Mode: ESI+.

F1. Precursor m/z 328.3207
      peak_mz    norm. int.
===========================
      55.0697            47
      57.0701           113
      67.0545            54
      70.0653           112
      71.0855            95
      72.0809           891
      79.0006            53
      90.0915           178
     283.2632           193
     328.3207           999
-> C20H42NO2+; most likely C20H41NO2 as [M+H]+. No structure assigned. Observed at 1396 s. Collision energy 53.
Fragment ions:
328.3207 C20H42NO2+ (precursor)
283.2632 C18H35O2+ (C2H7N lost)
90.0915 C4H12NO+
72.0809 C4H10N+
71.0855 C5H11+
70.0653 C4H8N+
67.0545 C5H7+
57.0701 C4H9+
Ranked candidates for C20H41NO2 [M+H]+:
2-(dimethylamino)ethyl hexadecanoate, CCCCCCCCCCCCCCCC(=O)OCCN(C)C: 0.16
1-(dimethylamino)ethyl hexadecanoate, CCCCCCCCCCCCCCCC(=O)OC(C)N(C)C: 0.09
none of these: 0.75

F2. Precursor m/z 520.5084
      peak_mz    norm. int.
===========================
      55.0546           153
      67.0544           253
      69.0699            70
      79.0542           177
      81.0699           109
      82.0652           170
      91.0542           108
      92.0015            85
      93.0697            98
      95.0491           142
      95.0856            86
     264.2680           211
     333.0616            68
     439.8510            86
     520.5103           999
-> [M+H-H2O]+ of Cer 18:1;O2/16:0, C34H67NO3 (rule-based lipid annotation). Double-bond positions are not determined. Observed at 1390 s. Collision energy 53.
Fragment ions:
520.5103 C34H66NO2+ (precursor)
264.2680 C18H34N+
95.0856 C7H11+
95.0491 C6H7O+
93.0697 C7H9+
91.0542 C7H7+
82.0652 C5H8N+
81.0699 C6H9+
79.0542 C6H7+
69.0699 C5H9+
67.0544 C5H7+
55.0546 C4H7+

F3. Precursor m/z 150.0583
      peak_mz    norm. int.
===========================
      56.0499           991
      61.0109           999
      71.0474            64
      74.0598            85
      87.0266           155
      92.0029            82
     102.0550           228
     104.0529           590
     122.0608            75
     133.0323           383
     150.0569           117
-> [M+H]+ of Methionine (C5H11NO2S); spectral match. CSCCC(N)C(=O)O. Observed at 1395 s. Collision energy 53.
Fragment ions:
150.0569 C5H12NO2S+ (precursor)
133.0323 C5H9O2S+ (NH3 lost)
104.0529 C4H10NS+ (CH2O2 lost)
102.0550 C4H8NO2+ (CH4S lost)
87.0266 C4H7S+ (CH5NO2 lost)
74.0598 C3H8NO+ (C2H4OS lost)
61.0109 C2H5S+ (C3H7NO2 lost)
56.0499 C3H6N+ (C2H6O2S lost)

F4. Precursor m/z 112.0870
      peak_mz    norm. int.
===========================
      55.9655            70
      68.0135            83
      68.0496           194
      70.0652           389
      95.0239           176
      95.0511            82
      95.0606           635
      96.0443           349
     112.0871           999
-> The ion is C5H10N3+. May be an in-source fragment. Observed at 1399 s. Collision energy 53.
Fragment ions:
112.0871 C5H10N3+ (precursor)
95.0606 C5H7N2+ (NH3 lost)
70.0652 C4H8N+ (CH2N2 lost)
68.0496 C4H6N+ (CH4N2 lost)

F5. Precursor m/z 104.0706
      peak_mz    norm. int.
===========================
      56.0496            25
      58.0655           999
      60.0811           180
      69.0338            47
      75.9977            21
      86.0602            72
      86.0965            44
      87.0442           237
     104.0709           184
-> C4H10NO2+; most likely C4H9NO2 as [M+H]+. No structure assigned. Observed at 1399 s. Collision energy 53.
Fragment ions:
104.0709 C4H10NO2+ (precursor)
87.0442 C4H7O2+ (NH3 lost)
86.0602 C4H8NO+ (H2O lost)
69.0338 C4H5O+ (H2O + NH3 lost)
60.0811 C3H10N+ (CO2 lost)
58.0655 C3H8N+ (CH2O2 lost)

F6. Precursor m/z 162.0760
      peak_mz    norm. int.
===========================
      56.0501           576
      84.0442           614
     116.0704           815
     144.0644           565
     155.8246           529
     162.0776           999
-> C6H12NO4+; most likely C6H11NO4 as [M+H]+. No structure assigned. Observed at 1396 s. Collision energy 53.
Fragment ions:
162.0776 C6H12NO4+ (precursor)
116.0704 C5H10NO2+ (CH2O2 lost)
84.0442 C4H6NO+ (C2H6O3 lost)
56.0501 C3H6N+
Ranked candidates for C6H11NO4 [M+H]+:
Glutamic acid gamma methyl ester, COC(=O)CCC(N)C(=O)O: 0.27
methyl glutamate, COC(=O)C(N)CCC(=O)O: 0.04
none of these: 0.69

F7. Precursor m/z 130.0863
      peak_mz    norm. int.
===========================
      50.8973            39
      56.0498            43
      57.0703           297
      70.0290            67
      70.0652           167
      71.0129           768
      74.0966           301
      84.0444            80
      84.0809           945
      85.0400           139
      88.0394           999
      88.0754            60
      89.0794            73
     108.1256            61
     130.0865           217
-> C6H12NO2+; most likely C6H11NO2 as [M+H]+. No structure assigned. Class: Carboxylic acids and derivatives. Observed at 1399 s. Collision energy 53.
Fragment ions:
130.0865 C6H12NO2+ (precursor)
88.0754 C4H10NO+ (C2H2O lost)
88.0394 C3H6NO2+ (C3H6 lost)
84.0809 C5H10N+ (CH2O2 lost)
84.0444 C4H6NO+ (C2H6O lost)
74.0966 C4H12N+ (C2O2 lost)
71.0129 C3H3O2+ (C3H9N lost)
70.0652 C4H8N+ (C2H4O2 lost)
70.0290 C3H4NO+ (C3H8O lost)
57.0703 C4H9+ (C2H3NO2 lost)
56.0498 C3H6N+ (C3H6O2 lost)
Ranked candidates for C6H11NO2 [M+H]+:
Pipecolic acid, O=C(O)C1CCCCN1: 0.33
2-iminohexanoic acid, CCCCC(=N)C(=O)O: 0.04
none of these: 0.63

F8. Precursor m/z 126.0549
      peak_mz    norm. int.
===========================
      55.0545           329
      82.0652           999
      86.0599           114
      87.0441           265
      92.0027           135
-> The ion is C6H8NO2+. Observed at 1393 s. Collision energy 53.
Fragment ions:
87.0441 C4H7O2+ (C2HN lost)
82.0652 C5H8N+ (CO2 lost)
55.0545 C4H7+ (C2HNO2 lost)

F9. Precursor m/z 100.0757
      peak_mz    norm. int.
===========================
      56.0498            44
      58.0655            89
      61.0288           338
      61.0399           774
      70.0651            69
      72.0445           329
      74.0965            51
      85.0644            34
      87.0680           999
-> The ion is C5H10NO+. Observed at 1393 s. Collision energy 53.
Fragment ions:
72.0445 C3H6NO+ (C2H4 lost)
70.0651 C4H8N+ (CH2O lost)
58.0655 C3H8N+ (C2H2O lost)
56.0498 C3H6N+ (C2H4O lost)

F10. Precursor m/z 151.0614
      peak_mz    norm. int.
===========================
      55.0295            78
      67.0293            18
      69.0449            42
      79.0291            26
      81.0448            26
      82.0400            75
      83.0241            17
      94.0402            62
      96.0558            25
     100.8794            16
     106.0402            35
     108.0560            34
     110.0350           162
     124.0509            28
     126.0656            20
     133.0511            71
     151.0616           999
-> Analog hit: Hypoxanthine | O=c1[nH]cnc2[nH]cnc12 | [M+H]+ | delta +14.0157 | +CH2. 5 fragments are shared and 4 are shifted. So [M+H]+ of C6H6N4O. The scaffold is a hypothesis. Observed at 1402 s. Collision energy 53.
Fragment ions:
151.0616 C6H7N4O+ (precursor)
133.0511 C6H5N4+ (H2O lost)
124.0509 C5H6N3O+ (HCN lost)
110.0350 C4H4N3O+ (C2H3N lost)
108.0560 C5H6N3+ (HNCO lost)
106.0402 C5H4N3+ (CH3NO lost)
96.0558 C4H6N3+ (C2HNO lost)
94.0402 C4H4N3+ (C2H3NO lost)
83.0241 C3H3N2O+ (C3H4N2 lost)
82.0400 C3H4N3+ (C3H3NO lost)
81.0448 C4H5N2+ (C2H2N2O lost)
79.0291 C4H3N2+ (C2H4N2O lost)
69.0449 C3H5N2+ (C3H2N2O lost)
67.0293 C3H3N2+ (C3H4N2O lost)
55.0295 C2H3N2+ (C4H4N2O lost)

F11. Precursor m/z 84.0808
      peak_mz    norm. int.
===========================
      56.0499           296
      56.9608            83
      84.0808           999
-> The ion is C5H10N+. Observed at 1399 s. Collision energy 53.
Fragment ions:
84.0808 C5H10N+ (precursor)
56.0499 C3H6N+ (C2H4 lost)

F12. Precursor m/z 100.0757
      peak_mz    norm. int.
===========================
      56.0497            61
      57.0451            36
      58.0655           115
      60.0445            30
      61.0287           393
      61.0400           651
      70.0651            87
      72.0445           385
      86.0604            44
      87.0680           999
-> The ion is C5H10NO+. Observed at 1403 s. Collision energy 53.
Fragment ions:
86.0604 C4H8NO+ (CH2 lost)
72.0445 C3H6NO+ (C2H4 lost)
70.0651 C4H8N+ (CH2O lost)
58.0655 C3H8N+ (C2H2O lost)
56.0497 C3H6N+ (C2H4O lost)

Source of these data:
Source: Mus musculus
Acquired on: Thermo Q Exactive Orbitrap
Material: duodenum intestinal content
Treatment: vehicle (saline)
Time: 4 h after injection
This injection: chromatography: HILIC; Merck SeQuant ZIC-HILIC (150 x 2.1 mm, 5 µm); sample source: Intestinal content; treatment group: Vehicle
Project: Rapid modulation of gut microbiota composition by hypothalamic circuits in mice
